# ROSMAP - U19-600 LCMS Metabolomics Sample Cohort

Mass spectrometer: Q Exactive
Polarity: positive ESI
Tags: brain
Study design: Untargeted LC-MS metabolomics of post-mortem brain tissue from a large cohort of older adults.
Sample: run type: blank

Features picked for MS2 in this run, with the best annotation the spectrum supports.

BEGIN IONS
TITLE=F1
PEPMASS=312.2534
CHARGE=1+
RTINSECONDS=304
57.071 100 C4H9+
67.055 26 C5H7+
71.086 13 C5H11+
81.071 40 C6H9+
83.086 9 C6H11+
84.960 23
85.065 10 C5H9O+
91.055 11 C7H7+
95.050 9 C6H7O+
95.086 17 C7H11+
107.086 9 C8H11+
109.102 33 C8H13+
123.117 19 C9H15+
127.112 30 C8H15O+
133.101 33 C10H13+
135.081 11 C9H11O+
139.112 11 C9H15O+
151.112 17 C10H15O+
154.123 11 C9H16NO+
168.139 13 C10H18NO+
169.122 31 C10H17O2+
174.900 16
179.143 25 C12H19O+
186.149 22 C10H20NO2+
187.133 15 C10H19O3+
192.911 19
193.159 12 C13H21O+
210.921 10
220.906 19
230.891 16
248.900 57
266.911 40
277.217 39 C18H29O2+ (loss of H2O + NH3)
278.220 11
294.242 10
295.227 10 C18H31O3+ (loss of NH3)
END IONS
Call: Composition C18H34NO3+; not identified further. (p = 0.99)

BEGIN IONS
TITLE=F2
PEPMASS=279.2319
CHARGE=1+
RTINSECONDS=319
55.055 14 C4H7+
57.071 98 C4H9+
67.055 66 C5H7+
69.071 29 C5H9+
71.086 14 C5H11+
79.055 12 C6H7+
81.071 100 C6H9+
83.086 32 C6H11+
91.055 9 C7H7+
93.071 19 C7H9+
95.086 87 C7H11+
97.065 11 C6H9O+
97.102 23 C7H13+
100.076 11
105.070 10 C8H9+
107.086 27 C8H11+
109.102 83 C8H13+
119.086 25 C9H11+
121.101 23 C9H13+
123.117 31 C9H15+
127.112 48 C8H15O+
133.101 24 C10H13+
135.117 28 C10H15+
137.096 8 C9H13O+
137.133 9 C10H17+
147.117 16 C11H15+
149.133 13 C11H17+
151.148 12 C11H19+
161.133 13 C12H17+
163.148 10 C12H19+
169.123 19 C10H17O2+
219.057 15
245.226 29
261.221 14 C18H29O+ (loss of H2O)
263.237 25
279.232 65 C18H31O2+ (precursor)
END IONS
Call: Composition C18H31O2+; not identified further. (p = 1.00)

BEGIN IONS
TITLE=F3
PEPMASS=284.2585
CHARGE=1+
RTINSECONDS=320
55.055 10 C4H7+
57.071 76 C4H9+
67.055 36 C5H7+
69.071 44 C5H9+
71.086 70 C5H11+
80.948 31
81.071 100 C6H9+
83.086 43 C6H11+
85.065 10 C5H9O+
85.102 9 C6H13+
93.070 20 C7H9+
95.086 46 C7H11+
97.102 50 C7H13+
109.102 47 C8H13+
110.105 10
111.117 17 C8H15+
119.086 12 C9H11+
121.102 13 C9H13+
123.117 49 C9H15+
125.133 14 C9H17+
133.101 13 C10H13+
135.117 15 C10H15+
137.132 11 C10H17+
141.128 76 C9H17O+
147.117 17 C11H15+
149.132 15 C11H17+
151.148 9 C11H19+
161.133 10
175.148 12
221.227 11 C16H29+ (loss of CH5NO2)
231.211 36 C17H27+ (loss of 2 H2O + NH3)
232.214 11
249.222 35 C17H29O+ (loss of H2O + NH3)
250.225 9
267.231 19
284.259 23 C17H34NO2+ (precursor)
END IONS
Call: Composition C17H34NO2+; not identified further. (p = 0.99)

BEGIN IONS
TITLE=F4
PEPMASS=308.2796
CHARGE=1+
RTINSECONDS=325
55.055 6 C4H7+
57.071 27 C4H9+
60.045 6
69.071 10 C5H9+
71.086 28 C5H11+
83.086 15 C6H11+
85.102 30 C6H13+
89.060 100
90.977 13
95.086 4 C7H11+
97.102 10 C7H13+
107.071 6 C4H11O3+
111.117 6 C8H15+
133.086 21
134.090 3
151.097 70 C6H15O4+
152.100 7
268.301 11
291.253 25
292.257 4
END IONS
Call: Ion C16H38NO4+, likely [M+NH4]+ of C16H34O4; structure open. (p = 0.97).
Candidates for C16H34O4 [M+NH4]+, with the chance of each: 2-[2-(2-decoxyethoxy)ethoxy]ethanol, CCCCCCCCCCOCCOCCOCCO, p=0.49; 2-[2-[2-(8-methylnonoxy)ethoxy]ethoxy]ethanol, CC(C)CCCCCCCOCCOCCOCCO, p=0.14; 2-[2-[2-(3-methylnonoxy)ethoxy]ethoxy]ethanol, CCCCCCC(C)CCOCCOCCOCCO, p=0.06; 2-[2-[2-(7-methylnonoxy)ethoxy]ethoxy]ethanol, CCC(C)CCCCCCOCCOCCOCCO, p=0.04; not listed, p=0.27

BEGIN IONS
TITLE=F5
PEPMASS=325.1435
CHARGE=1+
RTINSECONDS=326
57.071 5 C4H9+
60.045 4
69.071 6 C5H9+
71.086 4
80.949 6
83.086 4 C6H11+
97.102 3
98.985 6
111.117 4
114.881 4
119.027 3
165.070 7 C13H9+
179.086 100 C14H11+
180.089 16
194.115 4
205.065 18 C15H9O+
206.888 6
207.117 39 C16H15+
208.120 7
208.993 3
223.075 8 C15H11O2+
230.869 3
234.883 6
250.104 3
251.107 9 C17H15O2+ (loss of C3H6O2)
252.894 3
262.878 13
280.888 4
280.904 4
282.315 3
303.922 5
END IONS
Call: Ion C20H21O4+, likely [M+H]+ of C20H20O4; structure open. (p = 0.93).
Candidates for C20H20O4 [M+H]+, with the chance of each: ethyl 9-(2-ethoxy-2-oxoethyl)fluorene-9-carboxylate, CCOC(=O)CC1(C(=O)OCC)c2ccccc2-c2ccccc21, p=0.30; CCOC(=O)C1(C(=O)OCC)Cc2ccccc2-c2ccccc21 (in silico), p=0.08; diethyl 2-(9H-fluoren-9-yl)propanedioate, CCOC(=O)C(C(=O)OCC)C1c2ccccc2-c2ccccc21, p=0.07; not listed, p=0.55

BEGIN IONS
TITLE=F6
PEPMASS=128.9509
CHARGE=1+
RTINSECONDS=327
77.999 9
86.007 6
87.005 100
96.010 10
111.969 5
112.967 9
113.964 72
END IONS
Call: No annotation.

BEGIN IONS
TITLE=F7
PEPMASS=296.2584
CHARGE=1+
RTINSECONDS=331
55.055 15 C4H7+
57.071 61 C4H9+
67.055 57 C5H7+
69.071 57 C5H9+
71.086 27 C5H11+
79.055 19 C6H7+
80.948 12
81.071 87 C6H9+
82.945 17
83.086 42 C6H11+
85.102 18 C6H13+
90.977 13
93.070 46 C7H9+
95.086 85 C7H11+
97.102 28 C7H13+
107.086 47 C8H11+
109.102 63 C8H13+
111.081 12 C7H11O+
121.102 58 C9H13+
123.117 23 C9H15+
127.112 33 C8H15O+
135.117 61 C10H15+
137.133 17 C10H17+
141.127 19 C9H17O+
149.096 17 C10H13O+
149.133 19 C11H17+
153.127 46 C10H17O+
169.122 21 C10H17O2+
233.227 34 C17H29+ (loss of CH5NO2)
243.211 28 C18H27+ (loss of 2 H2O + NH3)
251.237 13 C17H31O+ (loss of CH3NO)
261.221 39
262.224 12
279.232 100 C18H31O2+ (loss of NH3)
280.235 20
296.259 30 C18H34NO2+ (precursor)
END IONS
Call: Composition C18H34NO2+; not identified further. (p = 0.98)

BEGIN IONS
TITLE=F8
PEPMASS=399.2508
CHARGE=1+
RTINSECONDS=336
55.055 35 C4H7+
57.071 73 C4H9+
58.074 4
59.050 9 C3H7O+
83.086 32 C6H11+
98.985 14 H4O4P+
101.097 28 C6H13O+
125.000 5 C2H6O4P+
143.010 18 C2H8O5P+
199.073 100 C6H16O5P+
200.076 9
299.162 41 C12H28O6P+
300.165 6
399.251 5 C18H40O7P+ (precursor)
END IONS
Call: [M+H]+ of C18H39O7P: Tri(butoxyethyl)phosphate, CCCCOCCOP(=O)(OCCOCCCC)OCCOCCCC. (p = 0.97).
Candidates for C18H39O7P [M+H]+, with the chance of each: Tri(butoxyethyl)phosphate, CCCCOCCOP(=O)(OCCOCCCC)OCCOCCCC, p=0.97; not listed, p=0.03

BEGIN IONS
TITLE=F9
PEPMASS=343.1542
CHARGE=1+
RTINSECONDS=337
90.977 3
105.034 70 C7H5O+
106.037 5
163.075 100 C10H11O2+
164.079 12
END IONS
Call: Composition C20H23O5+; not identified further. (p = 1.00)

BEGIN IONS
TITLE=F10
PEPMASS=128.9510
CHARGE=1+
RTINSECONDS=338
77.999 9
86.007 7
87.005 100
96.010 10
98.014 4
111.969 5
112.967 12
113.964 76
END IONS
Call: Not annotated.

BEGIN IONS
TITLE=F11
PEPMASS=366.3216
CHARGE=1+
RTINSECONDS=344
57.071 17 C4H9+
71.086 26 C5H11+
80.949 3
83.086 4 C6H11+
85.066 8 C5H9O+
85.102 19 C6H13+
89.060 100
90.977 16
97.102 4
106.901 4
126.167 3
133.086 33
137.096 4 C9H13O+
137.944 4
151.097 9 C6H15O4+
177.113 4
184.074 6
195.123 27 C8H19O5+
196.127 5
220.936 6
306.940 4
338.085 4
349.296 19 C19H41O5+ (loss of NH3)
350.300 5
END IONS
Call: Ion C19H44NO5+, likely [M+NH4]+ of C19H40O5; structure open. (p = 0.97).
Candidates for C19H40O5 [M+NH4]+, with the chance of each: 2-[2-[2-(2-undecoxyethoxy)ethoxy]ethoxy]ethanol, CCCCCCCCCCCOCCOCCOCCOCCO, p=0.50; 2-[2-[2-[2-(9-methyldecoxy)ethoxy]ethoxy]ethoxy]ethanol, CC(C)CCCCCCCCOCCOCCOCCOCCO, p=0.04; not listed, p=0.46

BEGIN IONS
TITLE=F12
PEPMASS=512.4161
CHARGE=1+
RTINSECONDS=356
89.060 100 C4H9O2+
90.064 5
133.086 69 C6H13O3+
134.089 5
177.112 14 C8H17O4+
283.175 3
327.201 31 C14H31O8+
328.205 5
END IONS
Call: Ion C26H58NO8+, likely [M+NH4]+ of C26H54O8; structure open. (p = 0.96).
Candidates for C26H54O8 [M+NH4]+, with the chance of each: Dodecylheptaglycol, CCCCCCCCCCCCOCCOCCOCCOCCOCCOCCOCCO, p=0.30; CCCCCCCCCCC(C)OCCOCCOCCOCCOCCOCCOCCO (in silico), p=0.05; not listed, p=0.65
